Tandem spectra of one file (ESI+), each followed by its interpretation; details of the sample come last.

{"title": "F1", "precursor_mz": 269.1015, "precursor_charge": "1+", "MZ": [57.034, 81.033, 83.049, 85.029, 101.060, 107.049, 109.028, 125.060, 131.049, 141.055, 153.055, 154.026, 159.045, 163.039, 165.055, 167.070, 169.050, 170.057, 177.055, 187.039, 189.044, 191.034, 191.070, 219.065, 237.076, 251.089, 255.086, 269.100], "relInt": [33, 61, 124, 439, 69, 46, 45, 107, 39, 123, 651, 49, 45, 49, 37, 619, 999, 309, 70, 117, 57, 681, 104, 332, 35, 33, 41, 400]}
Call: Formula C13H16O6 ([M+H]+), rings plus double bonds: 6. No structure assigned. It comes off at 37 s.
Peak formulas, by exact mass: 81.033 C5H5O+ | 83.049 C5H7O+ | 85.029 C4H5O2+ | 101.060 C5H9O2+ | 107.049 C7H7O+ | 109.028 C6H5O2+ | 125.060 C7H9O2+ | 141.055 C7H9O3+ | 153.055 C8H9O3+ | 159.045 C10H7O2+ | 163.039 C9H7O3+ | 167.070 C9H11O3+ | 169.050 C8H9O4+ | 170.057 C8H10O4+• | 177.055 C10H9O3+ | 187.039 C11H7O3+ | 191.034 C10H7O4+ | 191.070 C11H11O3+ | 219.065 C12H11O4+ | 255.086 C12H15O6+ | 269.100 precursor

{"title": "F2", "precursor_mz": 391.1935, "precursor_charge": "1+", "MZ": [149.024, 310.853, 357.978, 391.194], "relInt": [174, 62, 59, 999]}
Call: C16H32NaO9+; most likely C16H32O9 as [M+Na]+. No structure assigned. This ion alone may not settle the call. It comes off at 135 s.
Peak formulas, by exact mass: 149.024 C8H5O3+ | 391.194 precursor

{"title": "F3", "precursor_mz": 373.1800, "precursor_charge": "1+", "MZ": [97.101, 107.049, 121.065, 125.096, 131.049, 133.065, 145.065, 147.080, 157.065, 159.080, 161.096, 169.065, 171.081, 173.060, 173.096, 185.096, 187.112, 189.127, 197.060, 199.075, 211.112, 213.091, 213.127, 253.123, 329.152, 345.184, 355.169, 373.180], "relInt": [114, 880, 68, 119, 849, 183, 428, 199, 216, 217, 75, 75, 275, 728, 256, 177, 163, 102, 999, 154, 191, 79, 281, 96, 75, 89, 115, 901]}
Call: The ion is best explained as C25H25O3+. It comes off at 208 s.
Peak formulas, by exact mass: 97.101 C7H13+ | 107.049 C7H7O+ | 121.065 C8H9O+ | 125.096 C8H13O+ | 131.049 C9H7O+ | 133.065 C9H9O+ | 145.065 C10H9O+ | 147.080 C10H11O+ | 157.065 C11H9O+ | 159.080 C11H11O+ | 161.096 C11H13O+ | 169.065 C12H9O+ | 171.081 C12H11O+ | 173.060 C11H9O2+ | 173.096 C12H13O+ | 185.096 C13H13O+ | 187.112 C13H15O+ | 189.127 C13H17O+ | 197.060 C13H9O2+ | 199.075 C13H11O2+ | 211.112 C15H15O+ | 213.091 C14H13O2+ | 213.127 C15H17O+ | 253.123 C17H17O2+ | 345.184 C24H25O2+ | 355.169 C25H23O2+ | 373.180 precursor

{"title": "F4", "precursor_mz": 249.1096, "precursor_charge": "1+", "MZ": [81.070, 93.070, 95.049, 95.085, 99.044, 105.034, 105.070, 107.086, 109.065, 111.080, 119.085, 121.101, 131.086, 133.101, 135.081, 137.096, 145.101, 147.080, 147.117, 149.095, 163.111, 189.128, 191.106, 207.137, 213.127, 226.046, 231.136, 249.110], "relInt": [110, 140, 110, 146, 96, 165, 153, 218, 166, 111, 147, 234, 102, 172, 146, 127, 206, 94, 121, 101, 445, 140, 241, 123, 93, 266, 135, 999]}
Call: The ion is C12H18NaO4+. This ion alone may not settle the call. It comes off at 226 s.
Peak formulas, by exact mass: 81.070 C6H9+ | 93.070 C7H9+ | 95.049 C6H7O+ | 95.085 C7H11+ | 99.044 C5H7O2+ | 105.034 C7H5O+ | 105.070 C8H9+ | 107.086 C8H11+ | 109.065 C7H9O+ | 111.080 C7H11O+ | 119.085 C9H11+ | 121.101 C9H13+ | 131.086 C10H11+ | 133.101 C10H13+ | 135.081 C9H11O+ | 137.096 C9H13O+ | 145.101 C11H13+ | 147.080 C10H11O+ | 147.117 C11H15+ | 149.095 C10H13O+ | 163.111 C11H15O+ | 191.106 C12H15O2+ | 249.110 precursor

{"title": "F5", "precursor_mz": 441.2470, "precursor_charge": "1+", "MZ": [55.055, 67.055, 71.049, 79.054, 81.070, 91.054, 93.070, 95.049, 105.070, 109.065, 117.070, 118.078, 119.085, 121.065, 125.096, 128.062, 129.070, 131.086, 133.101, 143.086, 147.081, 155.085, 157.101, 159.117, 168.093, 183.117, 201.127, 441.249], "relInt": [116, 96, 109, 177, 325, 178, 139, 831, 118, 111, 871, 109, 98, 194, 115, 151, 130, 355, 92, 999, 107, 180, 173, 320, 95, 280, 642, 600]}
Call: Formula only (level 4): C23H36O8, [M+H]+. It comes off at 244 s.
Peak formulas, by exact mass: 55.055 C4H7+ | 67.055 C5H7+ | 71.049 C4H7O+ | 79.054 C6H7+ | 81.070 C6H9+ | 91.054 C7H7+ | 93.070 C7H9+ | 95.049 C6H7O+ | 105.070 C8H9+ | 109.065 C7H9O+ | 117.070 C9H9+ | 118.078 C9H10+• | 119.085 C9H11+ | 121.065 C8H9O+ | 125.096 C8H13O+ | 128.062 C10H8+• | 129.070 C10H9+ | 131.086 C10H11+ | 133.101 C10H13+ | 143.086 C11H11+ | 147.081 C10H11O+ | 155.085 C12H11+ | 157.101 C12H13+ | 159.117 C12H15+ | 183.117 C14H15+ | 201.127 C14H17O+ | 441.249 precursor

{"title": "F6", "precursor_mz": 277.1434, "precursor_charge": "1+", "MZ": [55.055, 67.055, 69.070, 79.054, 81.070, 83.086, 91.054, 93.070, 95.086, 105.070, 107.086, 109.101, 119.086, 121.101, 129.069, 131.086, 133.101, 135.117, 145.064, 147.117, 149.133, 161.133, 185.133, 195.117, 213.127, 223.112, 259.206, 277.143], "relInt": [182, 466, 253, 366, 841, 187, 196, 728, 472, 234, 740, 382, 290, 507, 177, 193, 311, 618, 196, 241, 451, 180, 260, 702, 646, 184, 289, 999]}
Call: Tentative composition C16H21O4+. It comes off at 251 s.
Peak formulas, by exact mass: 55.055 C4H7+ | 67.055 C5H7+ | 69.070 C5H9+ | 79.054 C6H7+ | 81.070 C6H9+ | 83.086 C6H11+ | 91.054 C7H7+ | 93.070 C7H9+ | 95.086 C7H11+ | 105.070 C8H9+ | 107.086 C8H11+ | 109.101 C8H13+ | 119.086 C9H11+ | 121.101 C9H13+ | 129.069 C10H9+ | 131.086 C10H11+ | 133.101 C10H13+ | 135.117 C10H15+ | 145.064 C10H9O+ | 147.117 C11H15+ | 149.133 C11H17+ | 161.133 C12H17+ | 185.133 C14H17+ | 195.117 C15H15+ | 213.127 C15H17O+ | 223.112 C16H15O+ | 277.143 precursor

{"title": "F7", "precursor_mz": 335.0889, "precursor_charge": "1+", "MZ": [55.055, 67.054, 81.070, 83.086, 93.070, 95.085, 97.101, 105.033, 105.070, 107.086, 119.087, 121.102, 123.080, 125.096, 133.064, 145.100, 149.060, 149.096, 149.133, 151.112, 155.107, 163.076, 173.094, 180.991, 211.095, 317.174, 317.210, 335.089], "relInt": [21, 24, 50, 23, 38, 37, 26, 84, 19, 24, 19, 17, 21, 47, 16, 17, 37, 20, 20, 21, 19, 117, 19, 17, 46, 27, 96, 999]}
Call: The ion is C18H16NaO5+. This ion alone may not settle the call. It comes off at 261 s.
Peak formulas, by exact mass: 55.055 C4H7+ | 67.054 C5H7+ | 81.070 C6H9+ | 83.086 C6H11+ | 93.070 C7H9+ | 95.085 C7H11+ | 105.033 C7H5O+ | 105.070 C8H9+ | 107.086 C8H11+ | 123.080 C8H11O+ | 133.064 C9H9O+ | 145.100 C11H13+ | 149.060 C9H9O2+ | 149.096 C10H13O+ | 163.076 C10H11O2+ | 335.089 precursor

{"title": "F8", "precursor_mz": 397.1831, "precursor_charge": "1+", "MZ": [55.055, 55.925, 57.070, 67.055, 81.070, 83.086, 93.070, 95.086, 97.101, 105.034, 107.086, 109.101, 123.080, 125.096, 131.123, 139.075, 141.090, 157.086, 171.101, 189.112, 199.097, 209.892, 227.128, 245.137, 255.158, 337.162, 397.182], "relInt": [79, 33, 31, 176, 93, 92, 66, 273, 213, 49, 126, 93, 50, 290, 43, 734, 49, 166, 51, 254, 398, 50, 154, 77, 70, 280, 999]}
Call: The ion is C18H30NaO8+. It comes off at 274 s.
Peak formulas, by exact mass: 55.055 C4H7+ | 57.070 C4H9+ | 67.055 C5H7+ | 81.070 C6H9+ | 83.086 C6H11+ | 93.070 C7H9+ | 95.086 C7H11+ | 97.101 C7H13+ | 105.034 C7H5O+ | 107.086 C8H11+ | 109.101 C8H13+ | 123.080 C8H11O+ | 125.096 C8H13O+ | 139.075 C8H11O2+ | 141.090 C8H13O2+ | 157.086 C8H13O3+ | 171.101 C9H15O3+ | 189.112 C9H17O4+ | 199.097 C10H15O4+ | 227.128 C12H19O4+ | 245.137 C12H21O5+ | 255.158 C14H23O4+ | 337.162 C16H26NaO6+ | 397.182 precursor

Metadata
Source: Homo sapiens
MS platform: Q Exactive
This injection: material: nasal cavity swab; treatment: bacteriophage therapy with antibiotics; extract: ethanol-water (1:1); clinical group: Staphylococcus aureus device infection; method: C18 reverse phase, positive ESI, Q Exactive; time: day 35
Data set: Bacteriophage
